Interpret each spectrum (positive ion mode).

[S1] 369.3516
95.085|4.71 <C7H11+>
109.101|5.34 <C8H13+>
121.101|2.87 <C9H13+>
123.117|3.62 <C9H15+>
135.117|9.89 <C10H15+>
147.117|10.26 <C11H15+>
149.133|5.78 <C11H17+>
161.133|13.22 <C12H17+>
175.148|5.71 <C13H19+>
189.164|4.77 <C14H21+>
201.164|2.79 <C15H21+>
203.180|5.24 <C15H23+>
215.180|5.88 <C16H23+>
229.195|3.48 <C17H25+>
233.227|4.19 <C17H29+>
243.211|5.42 <C18H27+>
247.242|3.01 <C18H31+>
257.227|5.15 <C19H29+>
259.242|5.47 <C19H31+>
273.257|3.05 <C20H33+ (C7H12 lost)>
287.273|3.98 <C21H35+ (C6H10 lost)>
369.352|100.00 <precursor>
Annotation: The ion is C27H45+. Class: Steroids and steroid derivatives. RT 76.4 min.

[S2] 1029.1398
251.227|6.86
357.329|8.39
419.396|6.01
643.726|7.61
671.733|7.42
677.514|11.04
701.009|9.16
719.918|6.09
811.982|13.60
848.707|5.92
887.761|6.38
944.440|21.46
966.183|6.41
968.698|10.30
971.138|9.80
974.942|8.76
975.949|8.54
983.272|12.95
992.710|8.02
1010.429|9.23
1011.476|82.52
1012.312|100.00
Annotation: Unassigned. RT 76.6 min.

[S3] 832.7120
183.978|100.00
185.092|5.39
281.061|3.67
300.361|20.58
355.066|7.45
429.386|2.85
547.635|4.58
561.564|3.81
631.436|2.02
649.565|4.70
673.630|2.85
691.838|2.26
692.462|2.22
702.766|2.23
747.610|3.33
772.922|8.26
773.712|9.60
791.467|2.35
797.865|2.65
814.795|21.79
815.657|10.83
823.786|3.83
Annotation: No confident match or formula. RT 77.6 min.

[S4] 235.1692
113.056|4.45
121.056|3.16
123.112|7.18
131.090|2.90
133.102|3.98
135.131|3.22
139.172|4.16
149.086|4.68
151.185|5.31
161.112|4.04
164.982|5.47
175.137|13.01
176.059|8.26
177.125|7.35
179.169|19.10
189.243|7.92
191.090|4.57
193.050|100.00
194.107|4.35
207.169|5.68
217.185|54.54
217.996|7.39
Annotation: Unassigned. RT 79.5 min.

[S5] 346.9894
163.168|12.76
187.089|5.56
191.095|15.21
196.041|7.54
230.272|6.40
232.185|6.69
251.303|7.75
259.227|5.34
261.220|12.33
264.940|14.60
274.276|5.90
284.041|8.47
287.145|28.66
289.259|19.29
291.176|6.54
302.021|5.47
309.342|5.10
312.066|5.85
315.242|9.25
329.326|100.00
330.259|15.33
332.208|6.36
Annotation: Unassigned. RT 79.7 min.

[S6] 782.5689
108.060|2.85
145.861|2.72
146.982|100.00 <C2H5NaO4P+>
152.015|3.09
172.853|3.73
184.073|56.05
237.830|2.63
279.048|2.77
343.196|2.62
349.222|3.07
393.666|2.61
467.255|3.98
493.418|2.67
509.455|5.11
577.519|55.62
585.566|3.28
599.500|91.75 <C37H68NaO4+>
601.320|3.06
630.616|2.58
672.700|3.34
723.493|25.51 <C39H73NaO8P+ (C3H9N lost)>
782.570|8.09 <precursor>
Annotation: Lipid PC 34:1 (C42H82NO8P, [M+Na]+); chains and positions are not fixed. RT 80.6 min.

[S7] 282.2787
95.085|9.67 <C7H11+>
97.101|15.80 <C7H13+>
100.076|5.09 <C5H10NO+>
109.101|10.41 <C8H13+>
111.080|5.64 <C7H11O+>
111.117|11.23 <C8H15+>
114.091|11.97 <C6H12NO+>
121.101|7.87 <C9H13+>
123.117|4.00 <C9H15+>
125.096|4.19 <C8H13O+>
128.107|7.24 <C7H14NO+>
135.117|11.24 <C10H15+>
137.133|3.94 <C10H17+>
142.123|7.68 <C8H16NO+>
149.133|9.63 <C11H17+>
153.128|4.29 <C10H17O+>
163.148|7.66
177.164|5.42
187.905|3.70
247.242|33.23 <C18H31+ (H2O + NH3 lost)>
265.253|24.17 <C18H33O+ (NH3 lost)>
282.279|100.00 <precursor>
Annotation: Tentative: FA 18:1 amide (C18H35NO, [M+H]+). The chain is known only by its carbons and double bonds. Compound class: fatty acid amide. RT 82.9 min.

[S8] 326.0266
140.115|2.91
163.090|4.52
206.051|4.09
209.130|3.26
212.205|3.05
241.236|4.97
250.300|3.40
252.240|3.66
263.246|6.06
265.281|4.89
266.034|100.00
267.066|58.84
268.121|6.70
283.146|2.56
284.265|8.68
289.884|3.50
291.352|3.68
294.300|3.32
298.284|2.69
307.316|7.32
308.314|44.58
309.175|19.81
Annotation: Unassigned. RT 84.2 min.

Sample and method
Sample origin: Homo sapiens
Instrument: LTQ Orbitrap Velos
Study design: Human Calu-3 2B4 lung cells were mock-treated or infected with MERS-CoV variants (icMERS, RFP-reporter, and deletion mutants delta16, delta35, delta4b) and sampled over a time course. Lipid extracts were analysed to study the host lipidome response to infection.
Method: lipidomics, positive mode
Time: 0 hours
Treatment: mock infection
Material: Calu-3 2B4 cells
Title: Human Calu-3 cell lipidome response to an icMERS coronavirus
